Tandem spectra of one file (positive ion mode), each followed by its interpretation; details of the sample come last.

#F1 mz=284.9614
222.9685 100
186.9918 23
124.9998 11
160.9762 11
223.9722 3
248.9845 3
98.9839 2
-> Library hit: Tris(2-chloroethyl) phosphate; C6H12Cl3O4P; [M+H]+; O=P(OCCCl)(OCCCl)OCCCl. (Organic acids and derivatives > Organic phosphoric acids and derivatives). Elutes at 20.2 min.

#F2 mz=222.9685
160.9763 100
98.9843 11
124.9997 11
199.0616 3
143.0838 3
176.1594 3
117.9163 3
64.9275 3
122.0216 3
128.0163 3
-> The ion is C4H10Cl2O4P+. May be an in-source fragment. Confidence 0.95. Elutes at 19.1 min.

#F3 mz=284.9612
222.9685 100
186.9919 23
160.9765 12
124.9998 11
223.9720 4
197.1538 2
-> C6H12Cl3O4P, seen as [M+H]+. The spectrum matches Tris(2-chloroethyl) phosphate, O=P(OCCCl)(OCCCl)OCCCl (MSI level 2). Belongs to Organic acids and derivatives / Organic phosphoric acids and derivatives. Elutes at 20.3 min.

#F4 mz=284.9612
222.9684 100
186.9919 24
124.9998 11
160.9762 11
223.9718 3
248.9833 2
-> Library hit: Tris(2-chloroethyl) phosphate; C6H12Cl3O4P; [M+H]+; O=P(OCCCl)(OCCCl)OCCCl. Compound class: Organic acids and derivatives > Organic phosphoric acids and derivatives. Elutes at 20.2 min.

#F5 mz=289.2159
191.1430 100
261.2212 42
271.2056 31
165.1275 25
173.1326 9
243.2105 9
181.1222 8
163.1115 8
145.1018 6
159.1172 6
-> Tentative composition C19H29O2+. Confidence 0.80. Elutes at 19.9 min.

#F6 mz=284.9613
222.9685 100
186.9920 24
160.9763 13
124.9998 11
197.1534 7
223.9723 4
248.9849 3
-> Tris(2-chloroethyl) phosphate, C6H12Cl3O4P, [M+H]+, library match (level 2). SMILES O=P(OCCCl)(OCCCl)OCCCl. Class: Organic phosphoric acids and derivatives. Elutes at 19.8 min.

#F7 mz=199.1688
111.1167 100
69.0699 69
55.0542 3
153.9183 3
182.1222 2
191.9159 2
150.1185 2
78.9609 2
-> Peaks explained: 111.1167 C8H15+, 69.0699 C5H9+. The ion is C12H23O2+. Confidence 1.00. Elutes at 19.6 min.
Possible structures for C12H24O3 [M+H-H2O]+ (probability): 0.10 CC(C)C(=O)OCC(C)(C)C(O)C(C)C; 0.90 other

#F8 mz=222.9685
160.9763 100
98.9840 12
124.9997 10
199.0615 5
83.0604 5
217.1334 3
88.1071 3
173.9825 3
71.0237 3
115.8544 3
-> The ion is C4H10Cl2O4P+. May be an in-source fragment. Confidence 0.95. Elutes at 19.8 min.

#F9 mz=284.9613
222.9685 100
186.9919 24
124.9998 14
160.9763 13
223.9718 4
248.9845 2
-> C6H12Cl3O4P, seen as [M+H]+. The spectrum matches Tris(2-chloroethyl) phosphate, O=P(OCCCl)(OCCCl)OCCCl (MSI level 2). (Organic acids and derivatives > Organic phosphoric acids and derivatives). Elutes at 19.2 min.

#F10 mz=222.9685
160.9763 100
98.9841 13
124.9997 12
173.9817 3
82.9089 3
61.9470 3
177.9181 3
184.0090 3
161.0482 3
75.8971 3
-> The ion is C4H10Cl2O4P+. May be an in-source fragment. Confidence 0.95. Elutes at 20.4 min.

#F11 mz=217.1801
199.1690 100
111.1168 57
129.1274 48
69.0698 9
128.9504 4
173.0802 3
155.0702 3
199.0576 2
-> C12H25O3+; most likely C12H24O3 as [M+H]+. No structure assigned. Confidence 0.99. Elutes at 18.9 min.
Possible structures for C12H24O3 [M+H]+ (probability): 0.10 CC(C)C(=O)OCC(C)(C)C(O)C(C)C; 0.03 3-hydroxy-2,4,4-trimethylpentyl 2-methylpropanoate, CC(C)C(=O)OCC(C)C(O)C(C)(C)C; 0.87 other

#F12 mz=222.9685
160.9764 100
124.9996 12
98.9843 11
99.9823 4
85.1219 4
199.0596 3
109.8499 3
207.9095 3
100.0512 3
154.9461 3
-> The ion is C4H10Cl2O4P+. May be an in-source fragment. Confidence 0.95. Elutes at 20.4 min.

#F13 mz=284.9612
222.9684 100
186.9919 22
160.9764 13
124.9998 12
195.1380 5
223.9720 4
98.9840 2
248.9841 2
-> [M+H]+ of Tris(2-chloroethyl) phosphate (C6H12Cl3O4P); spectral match. O=P(OCCCl)(OCCCl)OCCCl. Compound class: Organic acids and derivatives / Organic phosphoric acids and derivatives. Elutes at 19.7 min.

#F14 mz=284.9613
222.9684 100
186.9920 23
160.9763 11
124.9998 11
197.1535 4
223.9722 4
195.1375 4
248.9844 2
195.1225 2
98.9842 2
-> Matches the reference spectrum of Tris(2-chloroethyl) phosphate. Formula C6H12Cl3O4P, ion [M+H]+, structure O=P(OCCCl)(OCCCl)OCCCl. A positional isomer or stereoisomer could give the same spectrum. Class: Organic phosphoric acids and derivatives. Elutes at 19.7 min.

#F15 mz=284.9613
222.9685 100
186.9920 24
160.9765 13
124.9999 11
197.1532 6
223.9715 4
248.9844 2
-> [M+H]+ of Tris(2-chloroethyl) phosphate (C6H12Cl3O4P); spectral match. O=P(OCCCl)(OCCCl)OCCCl A positional isomer or stereoisomer could give the same spectrum. Compound class: Organic acids and derivatives / Organic phosphoric acids and derivatives. Elutes at 20.4 min.

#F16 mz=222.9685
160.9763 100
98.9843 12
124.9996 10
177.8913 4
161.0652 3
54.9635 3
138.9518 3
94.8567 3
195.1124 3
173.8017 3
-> The ion is C4H10Cl2O4P+. May be an in-source fragment. Confidence 0.95. Elutes at 20.2 min.

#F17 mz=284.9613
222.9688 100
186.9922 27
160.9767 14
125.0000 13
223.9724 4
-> Putatively Tris(2-chloroethyl) phosphate (C6H12Cl3O4P, [M+H]+): O=P(OCCCl)(OCCCl)OCCCl. (Organic acids and derivatives > Organic phosphoric acids and derivatives). Elutes at 19.3 min.

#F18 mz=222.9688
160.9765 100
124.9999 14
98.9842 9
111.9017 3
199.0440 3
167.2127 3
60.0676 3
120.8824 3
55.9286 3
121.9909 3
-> The ion is C4H10Cl2O4P+. May be an in-source fragment. Confidence 0.95. Elutes at 19.3 min.

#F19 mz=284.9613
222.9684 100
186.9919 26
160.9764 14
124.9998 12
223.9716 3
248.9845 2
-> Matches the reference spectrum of Tris(2-chloroethyl) phosphate. Formula C6H12Cl3O4P, ion [M+H]+, structure O=P(OCCCl)(OCCCl)OCCCl. No standard was run, so an isomer is possible. Belongs to Organic acids and derivatives > Organic phosphoric acids and derivatives. Elutes at 19.1 min.

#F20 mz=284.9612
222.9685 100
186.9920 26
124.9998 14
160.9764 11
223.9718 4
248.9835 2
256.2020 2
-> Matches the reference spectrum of Tris(2-chloroethyl) phosphate. Formula C6H12Cl3O4P, ion [M+H]+, structure O=P(OCCCl)(OCCCl)OCCCl. Belongs to Organic phosphoric acids and derivatives. Elutes at 19.1 min.

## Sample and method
Sample origin: Cladophora sp.
Acquired on: LTQ Orbitrap
Extract: ethyl acetate
Material: seaweed tissue extract
Dataset: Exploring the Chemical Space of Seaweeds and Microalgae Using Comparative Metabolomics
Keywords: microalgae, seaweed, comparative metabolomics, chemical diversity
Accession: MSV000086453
